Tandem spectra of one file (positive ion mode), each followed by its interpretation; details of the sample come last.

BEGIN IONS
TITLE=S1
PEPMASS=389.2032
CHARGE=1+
86.0960 100 C5H12N+
241.0818 57 C10H13N2O5+
259.0927 40 C10H15N2O6+
215.1387 35 C10H19N2O3+
130.0494 25 C5H8NO3+
84.0440 21 C4H6NO+
148.0601 20 C5H10NO4+
102.0546 17 C4H8NO2+
213.0871 10 C9H13N2O4+
195.0763 8 C9H11N2O3+
END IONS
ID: Ion C16H29N4O7+, likely [M+H]+ of C16H28N4O7; structure open. Elutes at 170 s.

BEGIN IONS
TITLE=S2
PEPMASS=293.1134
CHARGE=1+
120.0803 100 C8H10N+
128.1065 60
130.0496 51 C5H8NO3+
230.1388 28
147.0760 26 C5H11N2O3+
86.0961 24 C5H12N+
212.1285 12
118.0495 11 C4H8NO3+
84.0441 9 C4H6NO+
161.0674 9
84.0807 8 C5H10N+
101.0703 6 C4H9N2O+
END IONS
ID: Tentative composition C14H17N2O5+. Elutes at 174 s.

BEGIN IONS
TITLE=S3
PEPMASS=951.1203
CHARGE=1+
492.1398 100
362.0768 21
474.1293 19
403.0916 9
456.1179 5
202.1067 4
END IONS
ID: Not annotated. Elutes at 176 s.

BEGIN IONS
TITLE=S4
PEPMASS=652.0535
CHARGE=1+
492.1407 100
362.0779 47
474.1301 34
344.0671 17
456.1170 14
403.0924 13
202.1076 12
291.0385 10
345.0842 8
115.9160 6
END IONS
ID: Not annotated. Elutes at 177 s.

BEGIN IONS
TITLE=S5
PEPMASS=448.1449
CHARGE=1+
286.0921 100 C12H16NO7+
124.0389 87 C6H6NO2+
268.0815 30 C12H14NO6+
250.0707 22 C12H12NO5+
106.0283 21 C6H4NO+
127.0385 19 C6H7O3+
109.0278 10 C6H5O2+
85.0282 8 C4H5O2+
286.1288 5
97.0282 4 C5H5O2+
END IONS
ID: Composition C18H26NO12+; not identified further. Elutes at 181 s.

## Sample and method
Sample origin: Sorghum bicolor
Mass spectrometer: Orbitrap Fusion
Study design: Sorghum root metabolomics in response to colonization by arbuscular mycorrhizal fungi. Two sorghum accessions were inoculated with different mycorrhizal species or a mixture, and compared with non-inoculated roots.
This injection: strain: accession PI29; material: root; method: HSS T3 reversed-phase LC, positive ESI, Orbitrap Fusion
Title: Sorghum Root Metabolomics
Tags: Sorghum, root, plant
